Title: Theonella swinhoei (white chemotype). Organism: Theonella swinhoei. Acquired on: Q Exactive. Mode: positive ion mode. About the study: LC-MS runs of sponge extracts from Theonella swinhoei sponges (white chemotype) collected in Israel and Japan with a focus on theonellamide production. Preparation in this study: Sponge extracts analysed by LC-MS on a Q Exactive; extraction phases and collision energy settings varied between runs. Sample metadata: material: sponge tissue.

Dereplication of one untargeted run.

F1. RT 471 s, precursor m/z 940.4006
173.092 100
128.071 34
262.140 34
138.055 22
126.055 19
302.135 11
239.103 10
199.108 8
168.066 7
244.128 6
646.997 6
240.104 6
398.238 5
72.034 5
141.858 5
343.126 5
(NAG)(NAM)-AemA, CC(=O)NC1C(OC2C(CO)OC(O)C(NC(C)=O)C2OC(C)C(=O)NC(C)C(=O)NC(CCC(=O)NC(CCCC(N)C(=O)O)C(=O)NC(C)C(=O)O)C(=O)O)OC(CO)C(O)C1O or a close isomer (C37H61N7O21, [M+H]+). Class: Carboxylic acids and derivatives. Confidence 0.90.
Ranked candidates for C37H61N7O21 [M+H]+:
- (NAG)(NAM)-AemA, CC(=O)NC1C(OC2C(CO)OC(O)C(NC(C)=O)C2OC(C)C(=O)NC(C)C(=O)NC(CCC(=O)NC(CCCC(N)C(=O)O)C(=O)NC(C)C(=O)O)C(=O)O)OC(CO)C(O)C1O 0.06
- CC(=O)NC(C=O)C(OC(C)C(=O)NC(C)C(=O)NC(CCC(=O)NC(CCCC(N)C(=O)O)C(=O)NC(C)C(=O)O)C(=O)O)C(OC1OC(CO)C(O)C(O)C1NC(C)=O)C(O)CO 0.04
- other 0.90
Annotated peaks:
- 126.055: C6H8NO2+
- 128.071: C6H10NO2+
- 138.055: C7H8NO2+
- 168.066: C8H10NO3+
- 173.092: C7H13N2O3+
- 199.108: C9H15N2O3+
- 239.103: C11H15N2O4+
- 240.104: C15H14NO2+
- 262.140: C10H20N3O5+
- 302.135: C12H20N3O6+
- 398.238: C13H32N7O7+

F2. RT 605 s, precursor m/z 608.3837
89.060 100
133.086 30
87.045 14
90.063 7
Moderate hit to HO-PEG13-OH, OCCOCCOCCOCCOCCOCCOCCOCCOCCOCCOCCOCCOCCO; C26H54O14 as [M+NH4]+. The formula is firmer than the structure.
Annotated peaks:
- 87.045: C4H7O2+
- 89.060: C4H9O2+
- 133.086: C6H13O3+

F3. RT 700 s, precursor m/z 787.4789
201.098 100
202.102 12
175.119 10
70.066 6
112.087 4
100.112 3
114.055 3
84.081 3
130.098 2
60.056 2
Ion formula C38H63N10O8+; adduct and structure open. Class: Carboxylic acids and derivatives. Confidence 0.96.
Annotated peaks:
- 70.066: C4H8N+
- 175.119: C6H15N4O2+
- 201.098: C7H13N4O3+

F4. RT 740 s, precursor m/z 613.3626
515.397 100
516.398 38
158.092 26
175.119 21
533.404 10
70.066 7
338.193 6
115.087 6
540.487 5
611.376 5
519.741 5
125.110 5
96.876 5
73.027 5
Ion C30H53N4O7S+, likely [M+H]+ of C30H52N4O7S; structure open. Class: Steroids and steroid derivatives. Confidence 0.95.
Ranked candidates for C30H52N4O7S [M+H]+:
- CC(CCC(=O)NC(CCCNC(=N)N)C(=O)O)C1CCC2C3CCC4CC(OS(=O)(=O)O)CCC4(C)C3CCC12C (in silico) 0.17
- other 0.83
Annotated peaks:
- 70.066: C4H8N+
- 115.087: C5H11N2O+
- 158.092: C6H12N3O2+
- 175.119: C6H15N4O2+
- 338.193: C13H28N3O7+
- 515.397: C30H51N4O3+

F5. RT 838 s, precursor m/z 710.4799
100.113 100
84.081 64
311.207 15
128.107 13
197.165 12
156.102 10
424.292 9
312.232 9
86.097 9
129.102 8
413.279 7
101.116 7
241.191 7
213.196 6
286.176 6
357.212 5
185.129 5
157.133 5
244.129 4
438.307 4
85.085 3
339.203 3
Ion C35H64N7O8+, likely [M+H]+ of C35H63N7O8; structure open. Confidence 0.97.
Annotated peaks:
- 84.081: C5H10N+
- 86.097: C5H12N+
- 100.113: C6H14N+
- 128.107: C7H14NO+
- 129.102: C6H13N2O+
- 156.102: C8H14NO2+
- 157.133: C8H17N2O+
- 185.129: C9H17N2O2+
- 197.165: C11H21N2O+
- 213.196: C12H25N2O+
- 241.191: C13H25N2O2+
- 311.207: C14H31O7+

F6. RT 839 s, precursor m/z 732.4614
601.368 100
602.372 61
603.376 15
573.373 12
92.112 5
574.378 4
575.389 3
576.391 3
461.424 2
Ion C35H63N7NaO8+, likely [M+Na]+ of C35H63N7O8; structure open. This ion alone may not settle the call. Confidence 0.91.
Annotated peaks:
- 601.368: C29H50N6NaO6+

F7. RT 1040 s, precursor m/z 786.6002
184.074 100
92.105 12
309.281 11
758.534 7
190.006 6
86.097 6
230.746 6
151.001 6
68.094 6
Level 3: PC 36:2 | C44H84NO8P | [M+H]+. Sum composition; the individual chains are not resolved.
Annotated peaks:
- 86.097: C5H12N+
- 184.074: C5H15NO4P+
- 309.281: C20H37O2+

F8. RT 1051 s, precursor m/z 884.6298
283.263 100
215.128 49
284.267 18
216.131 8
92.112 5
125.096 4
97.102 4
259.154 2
Ion C45H90NO15+, likely [M+NH4]+ of C45H86O15; structure open. Class: Fatty Acyls. Confidence 0.96.
Ranked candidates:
- CCCCCCCCCCCCCCCC(=O)OCCOCCOCCOCCOCCOCCOCCOCCOCCOCCOC(=O)CCCCCCCC(=O)O as [M+NH4]+ (in silico) 0.15
- CCCCCCCCCCCCCCCC(=O)OCCOCCOCCOCCOCCOCCOCCOCCOCCOCCOCCOCCNC(=O)OC(C)(C)C as [M+H]+ 0.05
- other 0.80
Annotated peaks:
- 97.102: C7H13+
- 125.096: C8H13O+
- 215.128: C11H19O4+
- 283.263: C18H35O2+

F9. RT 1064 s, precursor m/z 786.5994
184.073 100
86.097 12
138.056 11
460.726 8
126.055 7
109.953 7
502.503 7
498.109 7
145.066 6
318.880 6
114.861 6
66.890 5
Fragments are those of a phosphatidylcholine. Mass fits PC 36:2, C44H84NO8P, as [M+H]+.
Annotated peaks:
- 86.097: C5H12N+
- 126.055: C6H8NO2+
- 138.056: C7H8NO2+
- 145.066: C10H9O+
- 184.073: C5H15NO4P+

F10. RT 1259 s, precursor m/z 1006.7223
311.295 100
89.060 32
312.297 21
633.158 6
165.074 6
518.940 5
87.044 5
Ion C50H104NO18+, likely [M+NH4]+ of C50H100O18; structure open. Confidence 0.91.
Ranked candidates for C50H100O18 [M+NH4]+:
- CCCCCCCCCCCCCCCCCC(=O)OCCOCCOCCOCCOCCOCCOCCOCCOCCOCCOCCOCCOCCOCCOCCOCCO (in silico) 0.21
- other 0.79
Annotated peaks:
- 87.044: C4H7O2+
- 89.060: C4H9O2+
- 311.295: C20H39O2+
